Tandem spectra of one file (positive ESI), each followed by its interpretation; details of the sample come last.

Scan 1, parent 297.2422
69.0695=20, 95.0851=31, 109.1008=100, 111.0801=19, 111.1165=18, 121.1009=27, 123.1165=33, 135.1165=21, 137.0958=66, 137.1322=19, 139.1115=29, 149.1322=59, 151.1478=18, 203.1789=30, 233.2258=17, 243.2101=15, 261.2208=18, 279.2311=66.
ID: Ion C18H33O3+, likely [M+H]+ of C18H32O3; structure open. Confidence 0.75. It comes off at 18.3 min.
Fragment ions: 69.0695: C5H9+; 95.0851: C7H11+; 109.1008: C8H13+ (C10H20O3 lost); 111.0801: C7H11O+ (C11H22O2 lost); 111.1165: C8H15+ (C10H18O3 lost); 121.1009: C9H13+ (C9H20O3 lost); 123.1165: C9H15+ (C9H18O3 lost); 135.1165: C10H15+ (C8H18O3 lost); 137.0958: C9H13O+ (C9H20O2 lost); 137.1322: C10H17+ (C8H16O3 lost); 139.1115: C9H15O+ (C9H18O2 lost); 149.1322: C11H17+ (C7H16O3 lost); 151.1478: C11H19+ (C7H14O3 lost); 203.1789: C15H23+ (C3H10O3 lost); 233.2258: C17H29+ (CH2O2 + H2O lost); 243.2101: C18H27+ (3 H2O lost); 261.2208: C18H29O+ (2 H2O lost); 279.2311: C18H31O2+ (H2O lost)

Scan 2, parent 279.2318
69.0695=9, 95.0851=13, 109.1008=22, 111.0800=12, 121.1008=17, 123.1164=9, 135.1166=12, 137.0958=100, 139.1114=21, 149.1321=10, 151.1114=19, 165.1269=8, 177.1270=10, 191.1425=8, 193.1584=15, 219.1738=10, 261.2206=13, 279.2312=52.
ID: The ion is C18H31O2+. Confidence 1.00. Possibly an in-source product of scan 1. It comes off at 18.3 min.
Fragment ions: 69.0695: C5H9+; 95.0851: C7H11+ (C11H20O2 lost); 109.1008: C8H13+ (C10H18O2 lost); 111.0800: C7H11O+ (C11H20O lost); 121.1008: C9H13+ (C9H18O2 lost); 123.1164: C9H15+ (C9H16O2 lost); 135.1166: C10H15+ (C8H16O2 lost); 137.0958: C9H13O+ (C9H18O lost); 139.1114: C9H15O+ (C9H16O lost); 149.1321: C11H17+ (C7H14O2 lost); 151.1114: C10H15O+ (C8H16O lost); 165.1269: C11H17O+ (C7H14O lost); 177.1270: C12H17O+ (C6H14O lost); 191.1425: C13H19O+ (C5H12O lost); 193.1584: C13H21O+ (C5H10O lost); 219.1738: C15H23O+ (C3H8O lost); 261.2206: C18H29O+ (H2O lost); 279.2312: C18H31O2+ precursor

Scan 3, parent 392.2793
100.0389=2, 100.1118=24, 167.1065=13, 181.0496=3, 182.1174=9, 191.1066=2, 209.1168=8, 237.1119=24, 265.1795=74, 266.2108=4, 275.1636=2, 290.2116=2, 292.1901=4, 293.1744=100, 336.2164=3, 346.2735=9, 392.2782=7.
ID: Ion C23H38NO4+, likely [M+H]+ of C23H37NO4; structure open. Confidence 0.93. It comes off at 18.3 min.
Fragment ions: 100.1118: C6H14N+; 167.1065: C10H15O2+; 182.1174: C10H16NO2+; 209.1168: C12H17O3+ (C11H21NO lost); 237.1119: C13H17O4+ (C10H21N lost); 265.1795: C16H25O3+ (C7H13NO lost); 266.2108: C16H28NO2+ (C7H10O2 lost); 292.1901: C17H26NO3+ (C6H12O lost); 293.1744: C17H25O4+ (C6H13N lost); 346.2735: C22H36NO2+ (CH2O2 lost); 392.2782: C23H38NO4+ precursor

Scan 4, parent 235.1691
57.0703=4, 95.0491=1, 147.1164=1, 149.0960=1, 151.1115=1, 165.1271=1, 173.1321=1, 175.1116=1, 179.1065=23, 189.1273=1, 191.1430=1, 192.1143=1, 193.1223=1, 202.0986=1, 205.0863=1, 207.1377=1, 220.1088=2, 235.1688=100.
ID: The ion is C15H23O2+. Confidence 0.99. It comes off at 18.4 min.
Fragment ions: 57.0703: C4H9+ (C11H14O2 lost); 151.1115: C10H15O+ (C5H8O lost); 175.1116: C12H15O+ (C3H8O lost); 179.1065: C11H15O2+ (C4H8 lost); 189.1273: C13H17O+ (C2H6O lost); 191.1430: C13H19O+ (C2H4O lost); 193.1223: C12H17O2+ (C3H6 lost); 235.1688: C15H23O2+ precursor

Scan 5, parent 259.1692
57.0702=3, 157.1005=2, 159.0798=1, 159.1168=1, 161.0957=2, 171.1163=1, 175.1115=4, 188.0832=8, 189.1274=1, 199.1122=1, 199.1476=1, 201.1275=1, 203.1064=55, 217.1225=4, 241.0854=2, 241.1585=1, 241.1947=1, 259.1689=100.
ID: The ion is C17H23O2+. Confidence 0.99. It comes off at 18.4 min.
Fragment ions: 57.0702: C4H9+; 161.0957: C11H13O+ (C6H10O lost); 175.1115: C12H15O+ (C5H8O lost); 188.0832: C12H12O2+•; 203.1064: C13H15O2+ (C4H8 lost); 217.1225: C14H17O2+ (C3H6 lost); 259.1689: C17H23O2+ precursor

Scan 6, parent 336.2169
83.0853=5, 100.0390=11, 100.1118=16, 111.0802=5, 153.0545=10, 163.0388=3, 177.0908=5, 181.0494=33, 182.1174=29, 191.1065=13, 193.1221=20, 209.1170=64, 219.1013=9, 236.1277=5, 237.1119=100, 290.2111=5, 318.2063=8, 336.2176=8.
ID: Ion C19H30NO4+, likely [M+H]+ of C19H29NO4; structure open. Confidence 0.97. It comes off at 18.4 min.
Fragment ions: 83.0853: C6H11+; 100.0390: C4H6NO2+; 100.1118: C6H14N+; 111.0802: C7H11O+; 153.0545: C8H9O3+ (C11H21NO lost); 177.0908: C11H13O2+ (C8H17NO2 lost); 181.0494: C9H9O4+ (C10H21N lost); 182.1174: C10H16NO2+ (C9H14O2 lost); 191.1065: C12H15O2+ (C7H15NO2 lost); 193.1221: C12H17O2+ (C7H13NO2 lost); 209.1170: C12H17O3+ (C7H13NO lost); 219.1013: C13H15O3+ (C6H15NO lost); 236.1277: C13H18NO3+ (C6H12O lost); 237.1119: C13H17O4+ (C6H13N lost); 290.2111: C18H28NO2+ (CH2O2 lost); 318.2063: C19H28NO3+ (H2O lost); 336.2176: C19H30NO4+ precursor

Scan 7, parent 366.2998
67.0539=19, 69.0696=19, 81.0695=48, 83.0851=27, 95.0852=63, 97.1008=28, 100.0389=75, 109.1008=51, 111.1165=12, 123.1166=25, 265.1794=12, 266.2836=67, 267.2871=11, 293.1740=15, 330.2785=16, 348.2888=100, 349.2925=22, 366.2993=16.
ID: Ion C22H40NO3+, likely [M+H]+ of C22H39NO3; structure open. Class: Fatty Acyls. Confidence 0.96. It comes off at 18.5 min.
Fragment ions: 67.0539: C5H7+; 69.0696: C5H9+; 81.0695: C6H9+; 83.0851: C6H11+; 95.0852: C7H11+; 97.1008: C7H13+; 100.0389: C4H6NO2+; 109.1008: C8H13+; 111.1165: C8H15+; 123.1166: C9H15+; 265.1794: C16H25O3+ (C6H15N lost); 266.2836: C18H36N+ (C4H4O3 lost); 330.2785: C22H36NO+ (2 H2O lost); 348.2888: C22H38NO2+ (H2O lost); 366.2993: C22H40NO3+ precursor

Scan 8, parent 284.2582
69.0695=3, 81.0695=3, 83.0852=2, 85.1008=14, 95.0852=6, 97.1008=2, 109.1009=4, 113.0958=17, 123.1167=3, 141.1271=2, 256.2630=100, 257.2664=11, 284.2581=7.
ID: The ion is C17H34NO2+. Confidence 0.99. It comes off at 18.5 min.
Fragment ions: 85.1008: C6H13+ (C11H21NO2 lost); 95.0852: C7H11+ (C10H23NO2 lost); 113.0958: C7H13O+ (C10H21NO lost); 256.2630: C16H34NO+ (CO lost); 284.2581: C17H34NO2+ precursor

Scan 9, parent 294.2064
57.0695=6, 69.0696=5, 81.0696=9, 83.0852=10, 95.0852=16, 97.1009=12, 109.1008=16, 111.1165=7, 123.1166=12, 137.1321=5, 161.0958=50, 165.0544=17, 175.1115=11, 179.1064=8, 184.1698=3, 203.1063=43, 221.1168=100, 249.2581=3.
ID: The ion is C17H28NO3+. Confidence 1.00. It comes off at 18.6 min.
Fragment ions: 57.0695: C4H9+; 69.0696: C5H9+; 81.0696: C6H9+; 83.0852: C6H11+; 95.0852: C7H11+ (C10H17NO3 lost); 97.1009: C7H13+ (C10H15NO3 lost); 109.1008: C8H13+ (C9H15NO3 lost); 111.1165: C8H15+ (C9H13NO3 lost); 123.1166: C9H15+ (C8H13NO3 lost); 137.1321: C10H17+ (C7H11NO3 lost); 161.0958: C11H13O+ (C6H15NO2 lost); 165.0544: C9H9O3+ (C8H19N lost); 175.1115: C12H15O+ (C5H13NO2 lost); 179.1064: C11H15O2+ (C6H13NO lost); 221.1168: C13H17O3+ (C4H11N lost)

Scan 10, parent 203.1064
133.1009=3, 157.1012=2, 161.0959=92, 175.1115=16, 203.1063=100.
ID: The ion is C13H15O2+. Confidence 1.00. May be an in-source fragment of scan 9. It comes off at 18.6 min.
Fragment ions: 161.0959: C11H13O+ (C2H2O lost); 175.1115: C12H15O+ (CO lost); 203.1063: C13H15O2+ precursor

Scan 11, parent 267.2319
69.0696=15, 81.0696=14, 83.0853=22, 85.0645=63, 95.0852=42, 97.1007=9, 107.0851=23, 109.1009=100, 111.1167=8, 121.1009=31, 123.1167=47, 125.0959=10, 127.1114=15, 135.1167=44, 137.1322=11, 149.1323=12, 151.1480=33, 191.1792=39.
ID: Ion C17H31O2+, likely [M+H]+ of C17H30O2; structure open. Confidence 0.79. It comes off at 18.7 min.
Fragment ions: 69.0696: C5H9+ (C12H22O2 lost); 81.0696: C6H9+ (C11H22O2 lost); 83.0853: C6H11+ (C11H20O2 lost); 85.0645: C5H9O+ (C12H22O lost); 95.0852: C7H11+ (C10H20O2 lost); 97.1007: C7H13+ (C10H18O2 lost); 107.0851: C8H11+ (C9H20O2 lost); 109.1009: C8H13+ (C9H18O2 lost); 111.1167: C8H15+ (C9H16O2 lost); 121.1009: C9H13+ (C8H18O2 lost); 123.1167: C9H15+ (C8H16O2 lost); 125.0959: C8H13O+ (C9H18O lost); 127.1114: C8H15O+ (C9H16O lost); 135.1167: C10H15+ (C7H16O2 lost); 137.1322: C10H17+ (C7H14O2 lost); 149.1323: C11H17+ (C6H14O2 lost); 151.1480: C11H19+ (C6H12O2 lost); 191.1792: C14H23+ (C3H8O2 lost)

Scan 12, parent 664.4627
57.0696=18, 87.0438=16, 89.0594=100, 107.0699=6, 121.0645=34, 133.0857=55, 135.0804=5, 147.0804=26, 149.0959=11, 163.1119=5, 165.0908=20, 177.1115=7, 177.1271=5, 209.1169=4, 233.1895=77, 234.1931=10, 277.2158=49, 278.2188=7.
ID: Ion C34H66NO11+, likely [M+NH4]+ of C34H62O11; structure open. Confidence 0.97. It comes off at 18.7 min.
Fragment ions: 57.0696: C4H9+; 87.0438: C4H7O2+; 89.0594: C4H9O2+; 107.0699: C4H11O3+; 121.0645: C8H9O+; 133.0857: C6H13O3+; 135.0804: C9H11O+; 147.0804: C10H11O+; 149.0959: C10H13O+; 163.1119: C11H15O+; 165.0908: C10H13O2+; 177.1115: C8H17O4+; 177.1271: C12H17O+; 233.1895: C16H25O+; 277.2158: C18H29O2+
Structure candidates for C34H62O11 [M+NH4]+, most likely first: Oxtoxynol-10, CC(C)(C)CC(C)(C)c1ccc(OCCOCCOCCOCCOCCOCCOCCOCCOCCOCCO)cc1, p=48%; CCCCCCCCc1ccc(OCCOCCOCCOCCOCCOCCOCCOCCOCCOCCO)cc1, p=10%; none of these, p=42%

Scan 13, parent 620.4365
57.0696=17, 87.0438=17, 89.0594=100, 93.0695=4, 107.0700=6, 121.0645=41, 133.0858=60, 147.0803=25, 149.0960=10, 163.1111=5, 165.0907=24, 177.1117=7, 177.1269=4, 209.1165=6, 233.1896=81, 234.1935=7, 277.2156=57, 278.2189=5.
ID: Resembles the [M+NH4]+ spectrum of Nonoxynol-9 (CCCCCCCCCc1ccc(OCCOCCOCCOCCOCCOCCOCCOCCOCCO)cc1, m/z 634.4525); the precursor differs by -CH2. Formula C32H58O10, [M+NH4]+. Probably one CH2 fewer (demethylated form or lower homolog); the site is not known. The scaffold is a hypothesis. It comes off at 18.7 min.
Fragment ions: 57.0696: C4H9+; 87.0438: C4H7O2+; 89.0594: C4H9O2+; 93.0695: C7H9+; 107.0700: C4H11O3+; 121.0645: C8H9O+; 133.0858: C6H13O3+; 147.0803: C10H11O+; 149.0960: C10H13O+; 163.1111: C11H15O+; 165.0907: C10H13O2+; 177.1117: C8H17O4+; 209.1165: C12H17O3+; 233.1896: C16H25O+; 277.2156: C18H29O2+

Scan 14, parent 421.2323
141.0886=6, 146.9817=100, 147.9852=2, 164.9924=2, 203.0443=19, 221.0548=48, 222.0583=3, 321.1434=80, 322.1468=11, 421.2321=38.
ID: Ion C18H39NaO7P+, likely [M+Na]+ of C18H39O7P; structure open. Class: Organic phosphoric acids and derivatives. Confidence 1.00. It comes off at 18.8 min.
Fragment ions: 141.0886: C6H14NaO2+; 146.9817: C2H5NaO4P+; 203.0443: C6H13NaO4P+; 221.0548: C6H15NaO5P+; 321.1434: C12H27NaO6P+ (C6H12O lost); 421.2321: C18H39NaO7P+ precursor
Structure candidates for C18H39O7P [M+Na]+, most likely first: Tri(butoxyethyl)phosphate, CCCCOCCOP(=O)(OCCOCCCC)OCCOCCCC, p=17%; none of these, p=83%

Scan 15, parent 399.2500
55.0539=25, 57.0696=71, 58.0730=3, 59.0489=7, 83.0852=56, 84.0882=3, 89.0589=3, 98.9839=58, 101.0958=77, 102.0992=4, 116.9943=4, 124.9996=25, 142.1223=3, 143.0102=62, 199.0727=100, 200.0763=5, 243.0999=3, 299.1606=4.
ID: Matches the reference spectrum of Tri(butoxyethyl)phosphate. Formula C18H39O7P, ion [M+H]+, structure CCCCOCCOP(=O)(OCCOCCCC)OCCOCCCC. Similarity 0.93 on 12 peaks. It comes off at 18.8 min.
Fragment ions: 55.0539: C4H7+; 57.0696: C4H9+; 59.0489: C3H7O+; 83.0852: C6H11+; 89.0589: C4H9O2+; 98.9839: H4O4P+; 101.0958: C6H13O+; 124.9996: C2H6O4P+; 143.0102: C2H8O5P+; 199.0727: C6H16O5P+; 299.1606: C12H28O6P+ (C6H12O lost)

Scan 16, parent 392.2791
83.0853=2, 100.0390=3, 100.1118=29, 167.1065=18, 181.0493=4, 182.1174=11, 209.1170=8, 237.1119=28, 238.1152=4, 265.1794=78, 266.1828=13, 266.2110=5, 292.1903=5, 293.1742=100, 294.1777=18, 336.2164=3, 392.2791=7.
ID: Ion C23H38NO4+, likely [M+H]+ of C23H37NO4; structure open. Confidence 0.94. It comes off at 18.9 min.
Fragment ions: 100.1118: C6H14N+; 167.1065: C10H15O2+; 182.1174: C10H16NO2+; 209.1170: C12H17O3+ (C11H21NO lost); 237.1119: C13H17O4+ (C10H21N lost); 265.1794: C16H25O3+ (C7H13NO lost); 266.2110: C16H28NO2+ (C7H10O2 lost); 292.1903: C17H26NO3+ (C6H12O lost); 293.1742: C17H25O4+ (C6H13N lost); 392.2791: C23H38NO4+ precursor

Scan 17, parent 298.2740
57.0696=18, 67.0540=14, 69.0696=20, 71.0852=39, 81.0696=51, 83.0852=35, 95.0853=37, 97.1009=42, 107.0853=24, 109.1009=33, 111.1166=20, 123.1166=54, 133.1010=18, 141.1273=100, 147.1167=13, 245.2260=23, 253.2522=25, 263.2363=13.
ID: The ion is C18H36NO2+. Confidence 1.00. It comes off at 18.9 min.
Fragment ions: 57.0696: C4H9+; 67.0540: C5H7+; 69.0696: C5H9+; 71.0852: C5H11+; 81.0696: C6H9+; 83.0852: C6H11+; 95.0853: C7H11+; 97.1009: C7H13+; 107.0853: C8H11+ (C10H25NO2 lost); 109.1009: C8H13+ (C10H23NO2 lost); 111.1166: C8H15+ (C10H21NO2 lost); 123.1166: C9H15+ (C9H21NO2 lost); 133.1010: C10H13+ (C8H23NO2 lost); 141.1273: C9H17O+ (C9H19NO lost); 147.1167: C11H15+ (C7H21NO2 lost); 245.2260: C18H29+ (2 H2O + NH3 lost); 253.2522: C17H33O+ (CH3NO lost); 263.2363: C18H31O+ (H2O + NH3 lost)

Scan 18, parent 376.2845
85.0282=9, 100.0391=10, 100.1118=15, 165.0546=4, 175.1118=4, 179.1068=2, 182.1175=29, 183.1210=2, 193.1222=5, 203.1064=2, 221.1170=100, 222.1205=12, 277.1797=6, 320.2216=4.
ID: The ion is C23H38NO3+. Confidence 0.97. It comes off at 19.0 min.
Fragment ions: 85.0282: C4H5O2+; 100.0391: C4H6NO2+; 100.1118: C6H14N+; 165.0546: C9H9O3+; 182.1175: C10H16NO2+ (C13H22O lost); 193.1222: C12H17O2+ (C11H21NO lost); 221.1170: C13H17O3+ (C10H21N lost); 277.1797: C17H25O3+ (C6H13N lost)

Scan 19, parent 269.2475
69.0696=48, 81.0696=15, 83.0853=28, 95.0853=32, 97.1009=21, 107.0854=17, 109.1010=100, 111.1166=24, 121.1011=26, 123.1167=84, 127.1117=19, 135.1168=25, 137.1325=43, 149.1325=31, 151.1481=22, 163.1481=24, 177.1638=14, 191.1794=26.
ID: Ion C17H33O2+, likely [M+H]+ of C17H32O2; structure open. Confidence 0.86. It comes off at 19.0 min.
Fragment ions: 69.0696: C5H9+; 81.0696: C6H9+ (C11H24O2 lost); 83.0853: C6H11+ (C11H22O2 lost); 95.0853: C7H11+ (C10H22O2 lost); 97.1009: C7H13+ (C10H20O2 lost); 107.0854: C8H11+ (C9H22O2 lost); 109.1010: C8H13+ (C9H20O2 lost); 111.1166: C8H15+ (C9H18O2 lost); 121.1011: C9H13+ (C8H20O2 lost); 123.1167: C9H15+ (C8H18O2 lost); 127.1117: C8H15O+ (C9H18O lost); 135.1168: C10H15+ (C7H18O2 lost); 137.1325: C10H17+ (C7H16O2 lost); 151.1481: C11H19+ (C6H14O2 lost); 191.1794: C14H23+ (C3H10O2 lost)
Structure candidates for C17H32O2 [M+H]+, most likely first: CC(O)CC1C(C)(O)CCC2C(C)(C)CCCC21C, p=16%; none of these, p=84%

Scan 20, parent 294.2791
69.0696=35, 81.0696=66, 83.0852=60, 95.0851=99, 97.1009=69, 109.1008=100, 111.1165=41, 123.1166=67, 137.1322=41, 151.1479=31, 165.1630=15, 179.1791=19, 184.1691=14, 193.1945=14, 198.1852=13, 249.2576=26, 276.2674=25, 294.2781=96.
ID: Ion C19H36NO+, likely [M+H]+ of C19H35NO; structure open. Confidence 0.85. It comes off at 19.1 min.
Fragment ions: 69.0696: C5H9+; 81.0696: C6H9+; 83.0852: C6H11+; 95.0851: C7H11+ (C12H25NO lost); 97.1009: C7H13+ (C12H23NO lost); 109.1008: C8H13+ (C11H23NO lost); 111.1165: C8H15+ (C11H21NO lost); 123.1166: C9H15+ (C10H21NO lost); 137.1322: C10H17+ (C9H19NO lost); 151.1479: C11H19+ (C8H17NO lost); 165.1630: C12H21+ (C7H15NO lost); 179.1791: C13H23+ (C6H13NO lost); 184.1691: C11H22NO+ (C8H14 lost); 193.1945: C14H25+ (C5H11NO lost); 198.1852: C12H24NO+ (C7H12 lost); 249.2576: C18H33+ (CH3NO lost); 276.2674: C19H34N+ (H2O lost); 294.2781: C19H36NO+ precursor

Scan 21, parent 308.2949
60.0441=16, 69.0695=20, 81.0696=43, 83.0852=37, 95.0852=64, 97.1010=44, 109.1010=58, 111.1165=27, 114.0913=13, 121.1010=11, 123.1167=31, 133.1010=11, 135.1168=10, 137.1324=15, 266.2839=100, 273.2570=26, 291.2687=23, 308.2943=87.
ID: The ion is C20H38NO+. Confidence 0.99. It comes off at 19.1 min.
Fragment ions: 60.0441: C2H6NO+; 69.0695: C5H9+; 81.0696: C6H9+; 83.0852: C6H11+; 95.0852: C7H11+; 97.1010: C7H13+; 109.1010: C8H13+ (C12H25NO lost); 111.1165: C8H15+ (C12H23NO lost); 114.0913: C6H12NO+ (C14H26 lost); 121.1010: C9H13+ (C11H25NO lost); 123.1167: C9H15+ (C11H23NO lost); 133.1010: C10H13+ (C10H25NO lost); 135.1168: C10H15+ (C10H23NO lost); 137.1324: C10H17+ (C10H21NO lost); 266.2839: C18H36N+ (C2H2O lost); 273.2570: C20H33+ (H2O + NH3 lost); 291.2687: C20H35O+ (NH3 lost); 308.2943: C20H38NO+ precursor
Structure candidates for C20H37NO [M+H]+, most likely first: N-[(9Z,12Z)-octadeca-9,12-dienyl]acetamide, CCCCCC=CCC=CCCCCCCCCNC(C)=O, p=22%; none of these, p=78%

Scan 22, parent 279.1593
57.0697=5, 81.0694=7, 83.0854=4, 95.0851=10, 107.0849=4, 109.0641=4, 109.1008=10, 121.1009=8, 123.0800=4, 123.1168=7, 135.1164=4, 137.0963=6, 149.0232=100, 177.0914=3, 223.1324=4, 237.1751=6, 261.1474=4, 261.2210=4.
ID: Ion C16H23O4+, likely [M+H]+ of C16H22O4; structure open. Class: Benzene and substituted derivatives. Confidence 1.00. It comes off at 19.1 min.
Fragment ions: 57.0697: C4H9+; 81.0694: C6H9+ (C10H14O4 lost); 95.0851: C7H11+ (C9H12O4 lost); 107.0849: C8H11+ (C8H12O4 lost); 109.1008: C8H13+ (C8H10O4 lost); 121.1009: C9H13+ (C7H10O4 lost); 123.1168: C9H15+ (C7H8O4 lost); 137.0963: C9H13O+ (C7H10O3 lost); 149.0232: C8H5O3+ (C8H18O lost)
Structure candidates for C16H22O4 [M+H]+, most likely first: Dibutyl phthalate, CCCCOC(=O)c1ccccc1C(=O)OCCCC, p=29%; Di-tert-butyl phthalate, CC(C)(C)OC(=O)c1ccccc1C(=O)OC(C)(C)C, p=9%; Diisobutyl phthalate, CC(C)COC(=O)c1ccccc1C(=O)OCC(C)C, p=9%; Octyl hydrogen phthalate, CCCCCCCCOC(=O)c1ccccc1C(=O)O, p=5%; MEHP, CCCCC(CC)COC(=O)c1ccccc1C(=O)O, p=4%; none of these, p=44%

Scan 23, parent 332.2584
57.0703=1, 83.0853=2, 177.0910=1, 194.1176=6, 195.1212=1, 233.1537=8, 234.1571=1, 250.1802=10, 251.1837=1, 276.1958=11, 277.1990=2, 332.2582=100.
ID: Ion C21H34NO2+, likely [M+H]+ of C21H33NO2; structure open. Class: Benzene and substituted derivatives. Confidence 0.99. It comes off at 19.2 min.
Fragment ions: 57.0703: C4H9+; 83.0853: C6H11+; 177.0910: C11H13O2+ (C10H21N lost); 194.1176: C11H16NO2+ (C10H18 lost); 233.1537: C15H21O2+ (C6H13N lost); 250.1802: C15H24NO2+ (C6H10 lost); 276.1958: C17H26NO2+ (C4H8 lost); 332.2582: C21H34NO2+ precursor
Structure candidates for C21H33NO2 [M+H]+, most likely first: 3,5-ditert-butyl-N-cyclohexyl-4-hydroxybenzamide, CC(C)(C)c1cc(C(=O)NC2CCCCC2)cc(C(C)(C)C)c1O, p=43%; CC(C)(C)c1cc(C2=NC(C(C)(C)C)CO2)c(O)c(C(C)(C)C)c1, p=3%; none of these, p=54%

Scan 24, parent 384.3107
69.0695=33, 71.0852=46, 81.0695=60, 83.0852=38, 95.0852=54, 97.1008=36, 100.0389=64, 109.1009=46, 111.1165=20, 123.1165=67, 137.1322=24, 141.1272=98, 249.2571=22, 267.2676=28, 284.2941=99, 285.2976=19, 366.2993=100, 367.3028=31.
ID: The ion is C22H42NO4+. Confidence 1.00. It comes off at 19.3 min.
Fragment ions: 69.0695: C5H9+; 71.0852: C5H11+; 81.0695: C6H9+; 83.0852: C6H11+; 95.0852: C7H11+; 97.1008: C7H13+; 100.0389: C4H6NO2+; 109.1009: C8H13+; 111.1165: C8H15+; 123.1165: C9H15+; 137.1322: C10H17+; 141.1272: C9H17O+; 249.2571: C18H33+ (C4H9NO4 lost); 267.2676: C18H35O+ (C4H7NO3 lost); 284.2941: C18H38NO+ (C4H4O3 lost); 366.2993: C22H40NO3+ (H2O lost)

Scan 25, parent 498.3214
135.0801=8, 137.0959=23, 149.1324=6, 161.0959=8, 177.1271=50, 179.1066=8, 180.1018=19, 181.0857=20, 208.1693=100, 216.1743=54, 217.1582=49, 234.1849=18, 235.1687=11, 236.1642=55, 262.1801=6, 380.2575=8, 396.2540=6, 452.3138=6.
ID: Formula only (level 4): ion C30H44NO5+; adduct uncertain. It comes off at 19.6 min.
Fragment ions: 135.0801: C9H11O+; 137.0959: C9H13O+; 149.1324: C11H17+; 161.0959: C11H13O+; 177.1271: C12H17O+; 179.1066: C11H15O2+; 180.1018: C10H14NO2+; 181.0857: C10H13O3+; 208.1693: C13H22NO+; 216.1743: C15H22N+; 217.1582: C15H21O+; 234.1849: C15H24NO+; 235.1687: C15H23O2+; 236.1642: C14H22NO2+; 262.1801: C16H24NO2+; 380.2575: C25H34NO2+ (C5H10O3 lost); 396.2540: C25H34NO3+ (C5H10O2 lost); 452.3138: C29H42NO3+ (CH2O2 lost)

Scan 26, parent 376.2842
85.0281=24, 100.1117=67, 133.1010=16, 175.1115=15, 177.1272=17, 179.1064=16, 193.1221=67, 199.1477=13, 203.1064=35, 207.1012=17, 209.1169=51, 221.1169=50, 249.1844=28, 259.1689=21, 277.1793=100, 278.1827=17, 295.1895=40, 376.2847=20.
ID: Ion C23H38NO3+, likely [M+H]+ of C23H37NO3; structure open. Confidence 0.91. It comes off at 19.6 min.
Fragment ions: 85.0281: C4H5O2+; 100.1117: C6H14N+; 133.1010: C10H13+; 175.1115: C12H15O+; 177.1272: C12H17O+ (C11H21NO2 lost); 179.1064: C11H15O2+ (C12H23NO lost); 193.1221: C12H17O2+ (C11H21NO lost); 199.1477: C15H19+ (C8H19NO3 lost); 203.1064: C13H15O2+ (C10H23NO lost); 207.1012: C12H15O3+ (C11H23N lost); 209.1169: C12H17O3+ (C11H21N lost); 221.1169: C13H17O3+ (C10H21N lost); 249.1844: C16H25O2+ (C7H13NO lost); 259.1689: C17H23O2+ (C6H15NO lost); 277.1793: C17H25O3+ (C6H13N lost); 376.2847: C23H38NO3+ precursor

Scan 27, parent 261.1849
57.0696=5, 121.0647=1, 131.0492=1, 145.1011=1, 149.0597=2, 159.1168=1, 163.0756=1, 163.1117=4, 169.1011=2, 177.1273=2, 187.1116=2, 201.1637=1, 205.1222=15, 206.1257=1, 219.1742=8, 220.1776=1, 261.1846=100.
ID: The ion is C17H25O2+. Confidence 0.99. It comes off at 19.6 min.
Fragment ions: 57.0696: C4H9+; 121.0647: C8H9O+ (C9H16O lost); 131.0492: C9H7O+ (C8H18O lost); 145.1011: C11H13+ (C6H12O2 lost); 149.0597: C9H9O2+ (C8H16 lost); 159.1168: C12H15+ (C5H10O2 lost); 163.0756: C10H11O2+ (C7H14 lost); 163.1117: C11H15O+ (C6H10O lost); 177.1273: C12H17O+ (C5H8O lost); 187.1116: C13H15O+ (C4H10O lost); 205.1222: C13H17O2+ (C4H8 lost); 219.1742: C15H23O+ (C2H2O lost); 261.1846: C17H25O2+ precursor

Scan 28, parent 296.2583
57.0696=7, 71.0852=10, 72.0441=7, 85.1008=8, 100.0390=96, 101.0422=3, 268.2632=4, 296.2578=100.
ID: The ion is C18H34NO2+. Confidence 0.98. It comes off at 19.7 min.
Fragment ions: 57.0696: C4H9+; 71.0852: C5H11+; 72.0441: C3H6NO+; 85.1008: C6H13+; 100.0390: C4H6NO2+ (C14H28 lost); 296.2578: C18H34NO2+ precursor

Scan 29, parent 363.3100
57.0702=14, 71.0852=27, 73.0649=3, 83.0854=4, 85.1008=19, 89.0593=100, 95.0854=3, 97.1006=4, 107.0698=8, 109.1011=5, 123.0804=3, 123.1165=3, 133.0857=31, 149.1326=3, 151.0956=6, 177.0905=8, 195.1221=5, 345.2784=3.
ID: Level 3: C20H42O5 | [M+H]+ | 3,6,9,12-Tetraoxatetracosan-1-ol or isomer | CCCCCCCCCCCCOCCOCCOCCOCCO The spectrum does not place double bonds or branches. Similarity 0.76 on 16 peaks. It comes off at 19.8 min.
Fragment ions: 57.0702: C4H9+; 71.0852: C5H11+; 73.0649: C4H9O+; 83.0854: C6H11+; 85.1008: C6H13+; 97.1006: C7H13+; 107.0698: C4H11O3+; 151.0956: C6H15O4+; 195.1221: C8H19O5+ (C12H24 lost)

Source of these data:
Instrument: LTQ Orbitrap Elite
Sample: run type: blank
Dataset: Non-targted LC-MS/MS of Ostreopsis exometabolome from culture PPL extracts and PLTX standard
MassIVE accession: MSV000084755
